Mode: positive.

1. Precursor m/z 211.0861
211.0865 | 100.00 = C13H11N2O+ (precursor) / 169.0759 | 53.03 = C11H9N2+ / 193.0760 | 43.19 = C13H9N2+ / 167.0604 | 10.49 = C11H7N2+ / 194.0787 | 6.68 /
170.0793 | 5.96 / 115.0540 | 4.03 / 168.0669 | 3.46 / 192.0677 | 3.03 / 140.0500 | 2.58 /
166.0650 | 2.27 = C12H8N+ / 142.0650 | 2.05 / 86.0963 | 1.94 / 98.0603 | 1.92
Assignment: Neutral formula C13H10N2O ([M+H]+); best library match 1-acetyl beta carboline, SMILES CC(=O)c1nccc2c1[nH]c1ccccc12. No standard was run, so an isomer is possible. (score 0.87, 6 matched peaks). RT = 7.1 min

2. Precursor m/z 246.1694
100.0755 | 100.00 = C5H10NO+ / 102.0549 | 47.71 = C4H8NO2+ / 120.0653 | 29.66 / 127.1116 | 11.27 = C8H15O+ / 101.0791 | 7.32 /
84.0444 | 4.07 = C4H6NO+ / 244.1927 | 3.92 / 101.0589 | 3.87 / 246.1709 | 3.83 = C12H24NO4+ (precursor) / 118.0860 | 3.49 /
103.0575 | 3.44 / 154.0737 | 3.22 / 109.1012 | 2.41 / 87.0440 | 2.36
Assignment: Ion formula C12H24NO4+; adduct and structure open. (p = 1.00). RT = 7.2 min

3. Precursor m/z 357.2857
357.2856 | 100.00 = C18H37N4O3+ (precursor) / 116.0703 | 28.96 = C5H10NO2+ / 158.0921 | 28.78 = C6H12N3O2+ / 70.0648 | 21.94 = C4H8N+ / 175.1190 | 19.04 = C6H15N4O2+ /
112.0866 | 13.04 = C5H10N3+ / 115.0863 | 7.16 = C5H11N2O+ / 130.0972 | 6.74 = C5H12N3O+ / 298.2372 | 5.78 = C17H32NO3+ / 95.0855 | 5.74 = C7H11+ /
114.1022 | 4.59 = C5H12N3+ / 85.1008 | 2.70 = C6H13+ / 72.0804 | 2.59 = C4H10N+ / 340.2603 | 2.39 = C18H34N3O3+
Assignment: Level 2: Arg-C12:0 | C18H36N4O3 | [M+H]+ | CCCCCCCCCCCC(=O)NC(CCCN=C(N)N)C(=O)O The spectrum does not place double bonds or branches. RT = 8.4 min

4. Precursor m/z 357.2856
357.2858 | 100.00 = C18H37N4O3+ (precursor) / 116.0703 | 28.25 = C5H10NO2+ / 70.0650 | 23.95 = C4H8N+ / 158.0923 | 23.83 = C6H12N3O2+ / 175.1191 | 18.47 = C6H15N4O2+ /
355.2616 | 15.55 / 112.0870 | 12.39 = C5H10N3+ / 130.0971 | 8.17 = C5H12N3O+ / 115.0865 | 7.95 = C5H11N2O+ / 95.0854 | 7.71 = C7H11+ /
109.1002 | 6.35 = C8H13+ / 298.2374 | 5.87 = C17H32NO3+ / 107.0863 | 4.77 / 114.1032 | 4.59 = C5H12N3+
Assignment: C18H36N4O3, [M+H]+: Arg-C12:0 or an isomer (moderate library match). C(CCC)CCCCCCCC(=O)NC(CCCN=C(N)N)C(=O)O Chain isomers are possible. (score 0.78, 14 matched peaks). RT = 8.4 min

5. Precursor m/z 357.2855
357.2852 | 100.00 = C18H37N4O3+ (precursor) / 158.0924 | 25.42 = C6H12N3O2+ / 116.0703 | 23.51 = C5H10NO2+ / 70.0650 | 18.98 = C4H8N+ / 175.1192 | 17.72 = C6H15N4O2+ /
355.2624 | 15.62 / 112.0865 | 9.34 = C5H10N3+ / 298.2381 | 7.04 = C17H32NO3+ / 115.0861 | 6.53 = C5H11N2O+ / 130.0980 | 5.92 = C5H12N3O+ /
95.0858 | 5.55 = C7H11+ / 109.1016 | 4.70 = C8H13+ / 114.1020 | 4.27 = C5H12N3+ / 81.0692 | 3.59 = C6H9+
Assignment: Level 3: C18H36N4O3 | [M+H]+ | Arg-C12:0 or isomer | CCCCCCCCCCCC(=O)NC(CCCN=C(N)N)C(=O)O Chain, branch and double-bond positions are not determined. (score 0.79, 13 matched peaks). RT = 8.5 min

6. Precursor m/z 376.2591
376.2592 | 100.00 = C21H34N3O3+ (precursor) / 292.2027 | 17.37 = C16H26N3O2+ / 209.1281 | 15.11 = C11H17N2O2+ / 302.1868 | 11.29 = C17H24N3O2+ / 218.1289 | 9.42 = C12H16N3O+ /
293.1902 | 8.73 / 275.1764 | 7.52 = C16H23N2O2+ / 208.1435 | 5.14 = C11H18N3O+ / 126.0546 | 3.63 = C6H8NO2+ / 125.0707 | 3.17 = C6H9N2O+
Assignment: Ion formula C21H34N3O3+; adduct and structure open. (p = 0.94). RT = 8.9 min

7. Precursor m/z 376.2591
376.2588 | 100.00 = C21H34N3O3+ (precursor) / 292.2013 | 23.02 = C16H26N3O2+ / 209.1282 | 21.78 = C11H17N2O2+ / 302.1856 | 17.37 = C17H24N3O2+ / 275.1751 | 12.54 = C16H23N2O2+ /
218.1285 | 11.10 = C12H16N3O+ / 293.1886 | 8.94 = C19H23N3+• / 208.1441 | 7.12 = C11H18N3O+ / 125.0708 | 4.70 = C6H9N2O+ / 126.0550 | 4.43 = C6H8NO2+ /
303.1886 | 3.50 / 219.1126 | 2.76 = C12H15N2O2+ / 210.1312 | 2.58 / 191.1182 | 2.51 = C11H15N2O+
Assignment: Ion formula C21H34N3O3+; adduct and structure open. (p = 0.94). RT = 8.9 min

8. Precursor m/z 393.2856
376.2592 | 100.00 = C21H34N3O3+ / 377.2629 | 22.62 / 302.1863 | 16.36 = C19H26O3+• / 292.2025 | 11.86 = C16H26N3O2+ / 293.1872 | 10.33 /
209.1290 | 8.47 = C11H17N2O2+ / 275.1750 | 3.45 / 303.1893 | 3.34
Assignment: Ion C21H37N4O3+, likely [M+NH4]+ of C21H33N3O3; structure open. Class: Benzene and substituted derivatives. (p = 0.90). RT = 8.9 min.
Possible structures for C21H33N3O3 [M+NH4]+ (probability): CC(C)(C)C(=O)Nc1cc(NC(=O)C(C)(C)C)cc(NC(=O)C(C)(C)C)c1, p=52%; N-[3,5-bis(2-methylbutanoylamino)phenyl]-2-methylbutanamide, CCC(C)C(=O)Nc1cc(NC(=O)C(C)CC)cc(NC(=O)C(C)CC)c1, p=5%; other, p=43%

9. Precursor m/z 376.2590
376.2591 | 100.00 = C21H34N3O3+ (precursor) / 292.2018 | 23.39 = C16H26N3O2+ / 209.1283 | 20.42 = C11H17N2O2+ / 302.1863 | 17.43 = C17H24N3O2+ / 275.1755 | 11.46 = C16H23N2O2+ /
218.1290 | 10.53 = C12H16N3O+ / 293.1873 | 9.73 = C19H23N3+• / 208.1444 | 6.63 = C11H18N3O+ / 125.0706 | 4.48 = C6H9N2O+ / 126.0551 | 3.72 = C6H8NO2+ /
303.1902 | 3.40 / 219.1135 | 2.77 = C12H15N2O2+ / 191.1181 | 2.42 = C11H15N2O+ / 210.1304 | 2.22
Assignment: Ion formula C21H34N3O3+; adduct and structure open. Class: Benzene and substituted derivatives. (p = 0.94). RT = 9.0 min

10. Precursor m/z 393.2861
376.2594 | 100.00 = C21H34N3O3+ / 377.2624 | 22.80 / 302.1862 | 14.95 / 292.2027 | 12.21 = C16H26N3O2+ / 209.1288 | 8.44 = C11H17N2O2+ /
293.1861 | 7.56 = C16H25N2O3+ / 275.1774 | 3.24 / 303.1888 | 2.98 / 218.1300 | 2.72 / 208.1442 | 1.98
Assignment: Ion C21H37N4O3+, likely [M+NH4]+ of C21H33N3O3; structure open. (p = 0.90). RT = 9.0 min.
Possible structures for C21H33N3O3 [M+NH4]+ (probability): CC(C)(C)C(=O)Nc1cc(NC(=O)C(C)(C)C)cc(NC(=O)C(C)(C)C)c1, p=52%; N-[3,5-bis(2-methylbutanoylamino)phenyl]-2-methylbutanamide, CCC(C)C(=O)Nc1cc(NC(=O)C(C)CC)cc(NC(=O)C(C)CC)c1, p=5%; other, p=43%

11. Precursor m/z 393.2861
376.2595 | 100.00 = C21H34N3O3+ / 377.2630 | 24.58 / 302.1866 | 16.77 = C19H26O3+• / 292.2024 | 13.83 = C16H26N3O2+ / 293.1871 | 9.37 = C16H25N2O3+ /
209.1286 | 7.73 = C11H17N2O2+ / 275.1753 | 4.37 = C16H23N2O2+ / 303.1887 | 3.39 / 218.1285 | 2.31 / 378.2654 | 1.78 /
208.1438 | 1.64
Assignment: Ion formula C21H37N4O3+; adduct and structure open. (p = 0.97). RT = 9.0 min

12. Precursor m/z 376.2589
376.2592 | 100.00 = C21H34N3O3+ (precursor) / 292.2019 | 22.81 = C16H26N3O2+ / 209.1286 | 20.92 = C11H17N2O2+ / 302.1864 | 16.69 = C17H24N3O2+ / 275.1753 | 13.00 = C16H23N2O2+ /
218.1288 | 10.10 = C12H16N3O+ / 293.1877 | 8.93 = C19H23N3+• / 208.1446 | 5.96 = C11H18N3O+ / 125.0707 | 4.12 = C6H9N2O+ / 126.0548 | 3.91 = C6H8NO2+ /
303.1902 | 3.25 / 219.1132 | 2.78 = C12H15N2O2+ / 191.1178 | 2.59 = C11H15N2O+ / 210.1306 | 2.54
Assignment: Ion formula C21H34N3O3+; adduct and structure open. (p = 0.94). RT = 9.2 min

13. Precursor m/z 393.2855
376.2591 | 100.00 = C21H34N3O3+ / 377.2630 | 21.11 / 292.2025 | 15.44 = C16H26N3O2+ / 302.1863 | 14.88 = C19H26O3+• / 293.1876 | 8.88 /
209.1285 | 7.99 = C11H17N2O2+ / 283.1077 | 3.29 / 303.1901 | 3.16 / 70.0648 | 2.89 / 218.1279 | 2.80
Assignment: Ion C21H37N4O3+, likely [M+NH4]+ of C21H33N3O3; structure open. Class: Benzene and substituted derivatives. (p = 0.90). RT = 9.2 min.
Possible structures for C21H33N3O3 [M+NH4]+ (probability): CC(C)(C)C(=O)Nc1cc(NC(=O)C(C)(C)C)cc(NC(=O)C(C)(C)C)c1, p=52%; N-[3,5-bis(2-methylbutanoylamino)phenyl]-2-methylbutanamide, CCC(C)C(=O)Nc1cc(NC(=O)C(C)CC)cc(NC(=O)C(C)CC)c1, p=5%; other, p=43%

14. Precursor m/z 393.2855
376.2596 | 100.00 = C21H34N3O3+ / 377.2624 | 24.67 / 302.1871 | 16.31 = C19H26O3+• / 292.2018 | 13.88 = C16H26N3O2+ / 209.1293 | 9.23 = C11H17N2O2+ /
293.1862 | 8.20 = C16H25N2O3+ / 283.1084 | 7.96 / 70.0646 | 5.32 = C4H8N+
Assignment: Ion C21H37N4O3+, likely [M+NH4]+ of C21H33N3O3; structure open. Class: Benzene and substituted derivatives. (p = 0.90). RT = 9.2 min.
Possible structures for C21H33N3O3 [M+NH4]+ (probability): CC(C)(C)C(=O)Nc1cc(NC(=O)C(C)(C)C)cc(NC(=O)C(C)(C)C)c1, p=51%; N-[3,5-bis(2-methylbutanoylamino)phenyl]-2-methylbutanamide, CCC(C)C(=O)Nc1cc(NC(=O)C(C)CC)cc(NC(=O)C(C)CC)c1, p=5%; other, p=44%

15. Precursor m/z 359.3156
341.3048 | 100.00 = C21H41O3+ / 267.2675 | 89.40 = C18H35O+ / 95.0854 | 58.35 = C7H11+ / 109.1009 | 31.93 = C8H13+ / 85.1011 | 30.27 = C6H13+ /
81.0698 | 29.49 = C6H9+ / 97.1009 | 22.88 = C7H13+ / 71.0854 | 21.02 = C5H11+ / 342.3084 | 19.59 / 268.2717 | 17.85 /
83.0853 | 17.59 = C6H11+ / 123.1165 | 16.39 = C9H15+ / 111.1170 | 12.35 = C8H15+ / 285.2776 | 11.98 = C18H37O2+
Assignment: [M+H]+ of C21H42O4. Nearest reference: MG 18:0; the fit is partial. RT = 15.7 min

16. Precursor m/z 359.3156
341.3045 | 100.00 = C21H41O3+ / 267.2677 | 88.82 = C18H35O+ / 95.0854 | 62.50 = C7H11+ / 85.1009 | 37.67 = C6H13+ / 109.1012 | 34.38 = C8H13+ /
81.0698 | 25.59 = C6H9+ / 97.1010 | 23.54 = C7H13+ / 71.0854 | 23.07 = C5H11+ / 342.3083 | 21.24 / 268.2713 | 16.83 /
83.0855 | 15.36 = C6H11+ / 123.1166 | 14.17 = C9H15+ / 285.2788 | 11.85 = C18H37O2+ / 111.1165 | 11.35 = C8H15+
Assignment: Tentative: MG 18:0 (C21H42O4, [M+H]+). RT = 15.7 min

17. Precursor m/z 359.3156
341.3042 | 100.00 = C21H41O3+ / 267.2677 | 90.58 = C18H35O+ / 95.0856 | 63.28 = C7H11+ / 109.1013 | 36.52 = C8H13+ / 85.1011 | 35.74 = C6H13+ /
81.0698 | 33.81 = C6H9+ / 71.0853 | 30.30 = C5H11+ / 97.1012 | 24.76 = C7H13+ / 342.3070 | 23.32 / 123.1166 | 20.19 = C9H15+ /
83.0856 | 18.51 = C6H11+ / 268.2712 | 15.08 / 111.1168 | 13.68 = C8H15+ / 285.2783 | 12.08 = C18H37O2+
Assignment: Level 3: C21H42O4 | [M+H]+ | MG 18:0 or isomer. RT = 16.0 min

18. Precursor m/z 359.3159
341.3044 | 100.00 = C21H41O3+ / 267.2678 | 92.33 = C18H35O+ / 95.0856 | 59.33 = C7H11+ / 85.1011 | 42.31 = C6H13+ / 109.1011 | 37.55 = C8H13+ /
81.0697 | 28.08 = C6H9+ / 97.1009 | 24.98 = C7H13+ / 342.3073 | 23.13 / 83.0852 | 22.67 = C6H11+ / 71.0853 | 21.75 = C5H11+ /
123.1166 | 20.98 = C9H15+ / 111.1172 | 15.17 = C8H15+ / 285.2780 | 14.33 = C18H37O2+ / 268.2721 | 14.11
Assignment: [M+H]+ of C21H42O4. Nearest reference: MG 18:0; the fit is partial. RT = 16.0 min

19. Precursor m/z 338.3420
338.3415 | 100.00 = C22H44NO+ (precursor) / 321.3151 | 19.32 = C22H41O+ / 83.0854 | 16.25 = C6H11+ / 97.1012 | 12.88 = C7H13+ / 95.0856 | 8.64 = C7H11+ /
303.3047 | 7.69 = C22H39+ / 81.0699 | 6.92 = C6H9+ / 114.0913 | 6.79 = C6H12NO+ / 69.0699 | 6.77 = C5H9+ / 100.0757 | 6.59 = C5H10NO+ /
97.0648 | 5.98 = C6H9O+ / 121.1014 | 5.94 = C9H13+ / 93.0699 | 5.76 = C7H9+ / 111.0805 | 5.54 = C7H11O+
Assignment: Ion formula C22H44NO+; adduct and structure open. May be an in-source fragment. (p = 1.00). RT = 17.3 min

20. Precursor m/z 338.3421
338.3415 | 100.00 = C22H44NO+ (precursor) / 321.3148 | 18.84 = C22H41O+ / 83.0855 | 15.77 = C6H11+ / 97.1012 | 12.22 = C7H13+ / 95.0856 | 8.39 = C7H11+ /
303.3047 | 7.55 = C22H39+ / 69.0698 | 7.39 = C5H9+ / 81.0700 | 6.60 = C6H9+ / 100.0757 | 6.09 = C5H10NO+ / 114.0913 | 5.92 = C6H12NO+ /
97.0648 | 5.89 = C6H9O+ / 93.0699 | 5.73 = C7H9+ / 121.1013 | 5.42 = C9H13+ / 135.1168 | 5.20 = C10H15+
Assignment: Ion formula C22H44NO+; adduct and structure open. May be an in-source fragment. (p = 1.00). RT = 17.3 min

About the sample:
Sample origin: Burkholderia
Instrument: impact
Run details: medium: LB; time: 48 h; strain: Burkholderia cenocepacia K56-2; extract: solid-phase extraction
Title: Burkholderia trimethoprim LB
